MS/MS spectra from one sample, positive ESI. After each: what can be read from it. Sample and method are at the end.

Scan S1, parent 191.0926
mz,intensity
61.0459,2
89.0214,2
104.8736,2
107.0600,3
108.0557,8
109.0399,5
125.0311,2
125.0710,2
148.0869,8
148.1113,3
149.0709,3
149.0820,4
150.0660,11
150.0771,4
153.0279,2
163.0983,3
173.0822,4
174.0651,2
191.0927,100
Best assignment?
Composition C9H11N4O+; not identified further. Elutes at 342 s.
Peak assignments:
  191.0927: precursor
  174.0651: C9H8N3O+ (NH3 lost)
  173.0822: C9H9N4+ (H2O lost)
  163.0983: C8H11N4+ (CO lost)
  150.0660: C7H8N3O+ (C2H3N lost)
  149.0820: C7H9N4+ (C2H2O lost)
  149.0709: C8H9N2O+ (CH2N2 lost)
  148.0869: C8H10N3+ (HNCO lost)
  125.0710: C6H9N2O+ (C3H2N2 lost)
  109.0399: C5H5N2O+ (C4H6N2 lost)
  108.0557: C5H6N3+ (C4H5NO lost)
  107.0600: C6H7N2+ (C3H4N2O lost)

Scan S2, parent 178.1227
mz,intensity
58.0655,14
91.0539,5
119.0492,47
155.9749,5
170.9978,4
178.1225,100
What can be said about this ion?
Composition C11H16NO+; not identified further. Elutes at 106 s.
Candidates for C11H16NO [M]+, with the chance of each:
  (3-formylphenyl)methyl-trimethylazanium, C[N+](C)(C)Cc1cccc(C=O)c1: 18%
  (2-formylphenyl)methyl-trimethylazanium, C[N+](C)(C)Cc1ccccc1C=O: 18%
  trimethyl(phenacyl)azanium, C[N+](C)(C)CC(=O)c1ccccc1: 16%
  (4-formylphenyl)methyl-trimethylazanium, C[N+](C)(C)Cc1ccc(C=O)cc1: 4%
  other: 44%
Peak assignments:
  178.1225: precursor
  119.0492: C8H7O+ (C3H9N lost)
  91.0539: C7H7+ (C4H9NO lost)
  58.0655: C3H8N+

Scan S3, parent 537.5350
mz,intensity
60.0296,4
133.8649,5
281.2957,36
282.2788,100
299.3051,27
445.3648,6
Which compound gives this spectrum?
Likely formula C34H68N2O2 ([M+H]+, ion C34H69N2O2+). Likely class: Fatty Acyls. Elutes at 178 s.
Candidates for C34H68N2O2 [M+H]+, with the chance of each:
  N-[2-(hexadecanoylamino)ethyl]hexadecanamide, CCCCCCCCCCCCCCCC(=O)NCCNC(=O)CCCCCCCCCCCCCCC: 57%
  2-hexyl-N-[2-(2-hexyldecanoylamino)ethyl]decanamide, CCCCCCCCC(CCCCCC)C(=O)NCCNC(=O)C(CCCCCC)CCCCCCCC: 4%
  other: 39%
Peak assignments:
  299.3051: C18H39N2O+
  282.2788: C18H36NO+
  281.2957: C18H37N2+

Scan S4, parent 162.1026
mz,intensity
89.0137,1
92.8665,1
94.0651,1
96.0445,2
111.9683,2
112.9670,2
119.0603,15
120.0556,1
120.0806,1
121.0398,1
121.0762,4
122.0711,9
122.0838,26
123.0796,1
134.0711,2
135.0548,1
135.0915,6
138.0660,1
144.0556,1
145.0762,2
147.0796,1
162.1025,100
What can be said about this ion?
Likely formula C9H11N3 ([M+H]+, ion C9H12N3+). Elutes at 344 s.
Peak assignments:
  162.1025: precursor
  145.0762: C9H9N2+ (NH3 lost)
  135.0915: C8H11N2+ (HCN lost)
  134.0711: C7H8N3+ (C2H4 lost)
  122.0838: C7H10N2+•
  122.0711: C6H8N3+ (C3H4 lost)
  121.0762: C7H9N2+ (C2H3N lost)
  120.0806: C8H10N+ (CH2N2 lost)
  120.0556: C6H6N3+ (C3H6 lost)
  119.0603: C7H7N2+ (C2H5N lost)
  94.0651: C6H8N+ (C3H4N2 lost)

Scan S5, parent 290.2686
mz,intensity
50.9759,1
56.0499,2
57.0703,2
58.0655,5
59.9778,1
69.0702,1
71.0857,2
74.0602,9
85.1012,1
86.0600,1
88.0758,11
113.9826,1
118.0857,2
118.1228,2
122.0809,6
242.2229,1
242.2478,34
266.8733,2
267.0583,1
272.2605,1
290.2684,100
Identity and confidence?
Composition C16H36NO3+; not identified further. Likely class: Organonitrogen compounds. Elutes at 141 s.
Peak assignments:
  290.2684: precursor
  242.2478: C15H32NO+ (CH4O2 lost)
  122.0809: C4H12NO3+
  118.1228: C6H16NO+
  118.0857: C5H12NO2+
  88.0758: C4H10NO+
  86.0600: C4H8NO+
  74.0602: C3H8NO+
  71.0857: C5H11+
  58.0655: C3H8N+
  57.0703: C4H9+
  56.0499: C3H6N+

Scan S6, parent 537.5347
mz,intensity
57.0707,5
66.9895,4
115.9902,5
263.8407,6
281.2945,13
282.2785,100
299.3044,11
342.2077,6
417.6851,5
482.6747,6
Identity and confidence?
Likely formula C34H68N2O2 ([M+H]+, ion C34H69N2O2+). Likely class: Fatty Acyls. Elutes at 220 s.
Candidates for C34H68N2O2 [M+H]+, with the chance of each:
  N-[2-(hexadecanoylamino)ethyl]hexadecanamide, CCCCCCCCCCCCCCCC(=O)NCCNC(=O)CCCCCCCCCCCCCCC: 55%
  2-hexyl-N-[2-(2-hexyldecanoylamino)ethyl]decanamide, CCCCCCCCC(CCCCCC)C(=O)NCCNC(=O)C(CCCCCC)CCCCCCCC: 4%
  other: 41%
Peak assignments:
  299.3044: C18H39N2O+
  282.2785: C18H36NO+
  281.2945: C18H37N2+
  57.0707: C4H9+

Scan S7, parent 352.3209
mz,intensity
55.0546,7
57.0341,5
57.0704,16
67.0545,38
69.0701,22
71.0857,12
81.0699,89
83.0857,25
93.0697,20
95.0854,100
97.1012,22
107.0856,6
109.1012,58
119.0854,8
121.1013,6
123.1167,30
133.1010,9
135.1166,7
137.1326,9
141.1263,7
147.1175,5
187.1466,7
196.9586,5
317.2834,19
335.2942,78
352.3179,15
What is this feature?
Likely formula C22H38O2 ([M+NH4]+, ion C22H42NO2+). Likely class: Fatty Acyls. Elutes at 163 s.
Peak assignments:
  352.3179: precursor
  335.2942: C22H39O2+ (NH3 lost)
  317.2834: C22H37O+ (H2O + NH3 lost)
  147.1175: C11H15+
  137.1326: C10H17+
  135.1166: C10H15+
  133.1010: C10H13+
  123.1167: C9H15+
  121.1013: C9H13+
  119.0854: C9H11+
  109.1012: C8H13+
  107.0856: C8H11+
  97.1012: C7H13+
  95.0854: C7H11+
  93.0697: C7H9+
  83.0857: C6H11+
  81.0699: C6H9+
  71.0857: C5H11+
  69.0701: C5H9+
  67.0545: C5H7+
  57.0704: C4H9+
  57.0341: C3H5O+
  55.0546: C4H7+

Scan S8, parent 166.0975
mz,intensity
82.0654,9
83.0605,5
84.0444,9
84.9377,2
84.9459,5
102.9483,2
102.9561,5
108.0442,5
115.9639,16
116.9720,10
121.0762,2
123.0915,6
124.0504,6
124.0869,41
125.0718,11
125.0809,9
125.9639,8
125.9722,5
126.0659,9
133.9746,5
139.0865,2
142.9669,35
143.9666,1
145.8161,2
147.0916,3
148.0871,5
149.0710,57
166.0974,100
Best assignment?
Composition C8H12N3O+; not identified further. Elutes at 343 s.
Peak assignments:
  166.0974: precursor
  149.0710: C8H9N2O+ (NH3 lost)
  148.0871: C8H10N3+ (H2O lost)
  126.0659: C5H8N3O+ (C3H4 lost)
  125.0718: C6H9N2O+ (C2H3N lost)
  124.0869: C6H10N3+ (C2H2O lost)
  124.0504: C5H6N3O+ (C3H6 lost)
  123.0915: C7H11N2+ (HNCO lost)
  121.0762: C7H9N2+ (CH3NO lost)
  108.0442: C6H6NO+ (C2H6N2 lost)
  84.0444: C4H6NO+ (C4H6N2 lost)
  83.0605: C4H7N2+ (C4H5NO lost)
  82.0654: C5H8N+ (C3H4N2O lost)

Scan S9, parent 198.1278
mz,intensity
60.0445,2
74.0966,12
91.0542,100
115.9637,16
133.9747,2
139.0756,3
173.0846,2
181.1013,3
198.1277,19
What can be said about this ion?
Composition C14H16N+; not identified further. Likely class: Benzene and substituted derivatives. Elutes at 125 s.
Peak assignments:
  198.1277: precursor
  91.0542: C7H7+

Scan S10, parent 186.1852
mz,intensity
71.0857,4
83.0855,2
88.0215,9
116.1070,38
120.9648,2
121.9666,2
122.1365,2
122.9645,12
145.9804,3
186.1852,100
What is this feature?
Likely formula C11H23NO ([M+H]+, ion C11H24NO+). Elutes at 149 s.
Candidates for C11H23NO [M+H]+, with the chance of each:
  CCC(C)CNC(=O)C(C)C(C)C (in silico): 12%
  N-[(2S)-2-methylbutyl]hexanamide, CCCCCC(=O)NCC(C)CC: 8%
  3-methyl-N-(2-methylbutyl)pentanamide, CCC(C)CNC(=O)CC(C)CC: 8%
  N-pentylhexanamide, CCCCCNC(=O)CCCCC: 7%
  other: 65%
Peak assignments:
  186.1852: precursor
  116.1070: C6H14NO+ (C5H10 lost)
  83.0855: C6H11+
  71.0857: C5H11+

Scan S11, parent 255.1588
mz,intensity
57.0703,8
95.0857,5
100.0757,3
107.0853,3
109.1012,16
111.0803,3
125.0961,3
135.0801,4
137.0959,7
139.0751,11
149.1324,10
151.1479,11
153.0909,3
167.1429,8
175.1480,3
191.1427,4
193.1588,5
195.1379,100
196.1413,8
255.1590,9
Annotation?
Composition C14H23O4+; not identified further. Elutes at 140 s.
Peak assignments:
  255.1590: precursor
  195.1379: C12H19O2+ (C2H4O2 lost)
  193.1588: C13H21O+ (CH2O3 lost)
  191.1427: C13H19O+ (CH2O2 + H2O lost)
  167.1429: C11H19O+ (C3H4O3 lost)
  151.1479: C11H19+
  149.1324: C11H17+
  139.0751: C8H11O2+
  137.0959: C9H13O+
  109.1012: C8H13+
  95.0857: C7H11+
  57.0703: C4H9+

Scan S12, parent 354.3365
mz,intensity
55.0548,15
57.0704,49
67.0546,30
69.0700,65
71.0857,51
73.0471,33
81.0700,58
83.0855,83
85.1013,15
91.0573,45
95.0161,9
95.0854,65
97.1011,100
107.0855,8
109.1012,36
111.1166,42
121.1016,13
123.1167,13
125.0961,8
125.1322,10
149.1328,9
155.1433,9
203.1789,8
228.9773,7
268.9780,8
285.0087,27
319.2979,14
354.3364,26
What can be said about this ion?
Composition C22H44NO2+; not identified further. Elutes at 167 s.
Peak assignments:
  354.3364: precursor
  319.2979: C22H39O+ (H2O + NH3 lost)
  155.1433: C10H19O+
  149.1328: C11H17+
  125.1322: C9H17+
  125.0961: C8H13O+
  123.1167: C9H15+
  121.1016: C9H13+
  111.1166: C8H15+
  109.1012: C8H13+
  107.0855: C8H11+
  97.1011: C7H13+
  95.0854: C7H11+
  85.1013: C6H13+
  83.0855: C6H11+
  81.0700: C6H9+
  71.0857: C5H11+
  69.0700: C5H9+
  67.0546: C5H7+
  57.0704: C4H9+
  55.0548: C4H7+

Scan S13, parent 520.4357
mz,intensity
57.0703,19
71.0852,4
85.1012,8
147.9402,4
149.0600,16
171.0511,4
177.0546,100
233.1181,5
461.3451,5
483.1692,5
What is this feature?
Likely formula C32H54O4 ([M+NH4]+, ion C32H58NO4+). Elutes at 218 s.
Peak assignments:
  233.1181: C14H17O3+
  177.0546: C10H9O3+
  149.0600: C9H9O2+
  85.1012: C6H13+
  57.0703: C4H9+

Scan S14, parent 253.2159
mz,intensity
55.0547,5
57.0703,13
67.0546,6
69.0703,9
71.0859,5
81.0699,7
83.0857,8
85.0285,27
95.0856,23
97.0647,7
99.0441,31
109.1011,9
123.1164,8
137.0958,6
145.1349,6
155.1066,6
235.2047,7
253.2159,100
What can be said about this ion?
Composition C16H29O2+; not identified further. Elutes at 160 s.
Peak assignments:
  253.2159: precursor
  235.2047: C16H27O+ (H2O lost)
  155.1066: C9H15O2+ (C7H14 lost)
  137.0958: C9H13O+
  123.1164: C9H15+
  109.1011: C8H13+
  99.0441: C5H7O2+
  97.0647: C6H9O+
  95.0856: C7H11+
  85.0285: C4H5O2+
  83.0857: C6H11+
  81.0699: C6H9+
  71.0859: C5H11+
  69.0703: C5H9+
  67.0546: C5H7+
  57.0703: C4H9+
  55.0547: C4H7+

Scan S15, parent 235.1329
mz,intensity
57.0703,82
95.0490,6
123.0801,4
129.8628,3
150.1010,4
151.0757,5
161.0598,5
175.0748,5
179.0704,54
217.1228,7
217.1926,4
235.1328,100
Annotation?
Composition C14H19O3+; not identified further. Elutes at 146 s.
Peak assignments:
  235.1328: precursor
  217.1228: C14H17O2+ (H2O lost)
  179.0704: C10H11O3+ (C4H8 lost)
  175.0748: C11H11O2+ (C3H8O lost)
  161.0598: C10H9O2+ (C4H10O lost)
  151.0757: C9H11O2+ (C5H8O lost)
  123.0801: C8H11O+
  95.0490: C6H7O+
  57.0703: C4H9+

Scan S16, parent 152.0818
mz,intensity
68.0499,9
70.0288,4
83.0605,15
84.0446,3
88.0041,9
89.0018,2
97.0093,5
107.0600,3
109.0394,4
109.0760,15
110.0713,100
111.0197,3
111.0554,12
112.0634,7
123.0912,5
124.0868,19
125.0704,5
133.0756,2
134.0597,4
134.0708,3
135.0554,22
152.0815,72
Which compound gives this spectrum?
Composition C7H10N3O+; not identified further. Elutes at 344 s.
Peak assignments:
  152.0815: precursor
  135.0554: C7H7N2O+ (NH3 lost)
  125.0704: C6H9N2O+ (HCN lost)
  124.0868: C6H10N3+ (CO lost)
  111.0554: C5H7N2O+ (C2H3N lost)
  110.0713: C5H8N3+ (C2H2O lost)
  109.0760: C6H9N2+ (HNCO lost)
  109.0394: C5H5N2O+ (C2H5N lost)
  83.0605: C4H7N2+ (C3H3NO lost)
  70.0288: C3H4NO+ (C4H6N2 lost)
  68.0499: C4H6N+ (C3H4N2O lost)

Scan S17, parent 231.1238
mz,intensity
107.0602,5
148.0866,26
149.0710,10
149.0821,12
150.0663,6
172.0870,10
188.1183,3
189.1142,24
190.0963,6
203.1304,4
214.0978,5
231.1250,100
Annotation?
Composition C12H15N4O+; not identified further. Elutes at 346 s.
Peak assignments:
  231.1250: precursor
  214.0978: C12H12N3O+ (NH3 lost)
  189.1142: C10H13N4+ (C2H2O lost)
  188.1183: C11H14N3+ (HNCO lost)
  172.0870: C10H10N3+ (C2H5NO lost)
  150.0663: C7H8N3O+ (C5H7N lost)
  149.0821: C7H9N4+ (C5H6O lost)
  149.0710: C8H9N2O+ (C4H6N2 lost)
  148.0866: C8H10N3+ (C4H5NO lost)
  107.0602: C6H7N2+

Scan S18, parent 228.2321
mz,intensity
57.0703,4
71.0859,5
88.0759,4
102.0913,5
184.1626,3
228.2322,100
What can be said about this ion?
Likely formula C14H29NO ([M+H]+, ion C14H30NO+). Elutes at 159 s.
Candidates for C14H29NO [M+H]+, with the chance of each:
  4-decylmorpholine, CCCCCCCCCCN1CCOCC1: 29%
  Tetradecanamide, CCCCCCCCCCCCCC(N)=O: 28%
  NN-Dimethyllauramide, CCCCCCCCCCCC(=O)N(C)C: 4%
  4-(3-methylnonyl)morpholine, CCCCCCC(C)CCN1CCOCC1: 4%
  other: 35%
Peak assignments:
  228.2322: precursor
  102.0913: C5H12NO+
  88.0759: C4H10NO+
  71.0859: C5H11+
  57.0703: C4H9+

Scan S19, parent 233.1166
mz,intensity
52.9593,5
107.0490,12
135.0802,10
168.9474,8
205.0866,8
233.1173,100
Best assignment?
Composition C14H17O3+; not identified further. Elutes at 133 s.
Candidates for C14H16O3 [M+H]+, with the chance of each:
  CCCc1cc(=O)oc2cc(OCC)ccc12: 12%
  other: 88%
Peak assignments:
  233.1173: precursor
  205.0866: C12H13O3+ (C2H4 lost)
  135.0802: C9H11O+ (C5H6O2 lost)
  107.0490: C7H7O+

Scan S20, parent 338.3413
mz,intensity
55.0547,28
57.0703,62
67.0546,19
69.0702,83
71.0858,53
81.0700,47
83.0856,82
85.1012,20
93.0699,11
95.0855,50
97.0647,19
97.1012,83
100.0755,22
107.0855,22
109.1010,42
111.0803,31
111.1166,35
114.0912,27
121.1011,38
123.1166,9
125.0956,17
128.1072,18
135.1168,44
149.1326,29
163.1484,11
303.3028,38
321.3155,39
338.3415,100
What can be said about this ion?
Lipid FA 22:1 amide (C22H43NO, [M+H]+), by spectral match. Belongs to fatty acid amide. Elutes at 165 s.
Peak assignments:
  338.3415: precursor
  321.3155: C22H41O+ (NH3 lost)
  163.1484: C12H19+
  149.1326: C11H17+
  135.1168: C10H15+
  128.1072: C7H14NO+
  125.0956: C8H13O+
  123.1166: C9H15+
  121.1011: C9H13+
  114.0912: C6H12NO+
  111.1166: C8H15+
  111.0803: C7H11O+
  109.1010: C8H13+
  107.0855: C8H11+
  100.0755: C5H10NO+
  97.1012: C7H13+
  97.0647: C6H9O+
  95.0855: C7H11+
  93.0699: C7H9+
  85.1012: C6H13+
  83.0856: C6H11+
  81.0700: C6H9+
  71.0858: C5H11+
  69.0702: C5H9+
  67.0546: C5H7+
  57.0703: C4H9+
  55.0547: C4H7+

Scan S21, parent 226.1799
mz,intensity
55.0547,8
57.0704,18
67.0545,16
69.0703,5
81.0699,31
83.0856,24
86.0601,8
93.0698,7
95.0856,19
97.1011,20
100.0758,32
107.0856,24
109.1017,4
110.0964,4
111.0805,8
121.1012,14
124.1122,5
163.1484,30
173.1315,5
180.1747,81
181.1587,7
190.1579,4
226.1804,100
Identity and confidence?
Composition C13H24NO2+; not identified further. Elutes at 133 s.
Peak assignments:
  226.1804: precursor
  181.1587: C12H21O+ (CH3NO lost)
  180.1747: C12H22N+ (CH2O2 lost)
  173.1315: C13H17+ (2 H2O + NH3 lost)
  163.1484: C12H19+ (CH5NO2 lost)
  124.1122: C8H14N+
  121.1012: C9H13+
  111.0805: C7H11O+
  110.0964: C7H12N+
  109.1017: C8H13+
  107.0856: C8H11+
  100.0758: C5H10NO+
  97.1011: C7H13+
  95.0856: C7H11+
  93.0698: C7H9+
  86.0601: C4H8NO+
  83.0856: C6H11+
  81.0699: C6H9+
  69.0703: C5H9+
  67.0545: C5H7+
  57.0704: C4H9+
  55.0547: C4H7+

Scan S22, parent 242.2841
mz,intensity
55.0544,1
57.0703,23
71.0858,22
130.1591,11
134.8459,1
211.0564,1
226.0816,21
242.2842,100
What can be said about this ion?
Composition C16H36N+; not identified further. Likely class: Organonitrogen compounds. Elutes at 144 s.
Peak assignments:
  242.2842: precursor
  130.1591: C8H20N+
  71.0858: C5H11+
  57.0703: C4H9+
  55.0544: C4H7+

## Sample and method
Instrument: Q Exactive
Sample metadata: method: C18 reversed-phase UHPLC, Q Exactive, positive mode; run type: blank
Dataset: SEED - Rat Cecum
Repository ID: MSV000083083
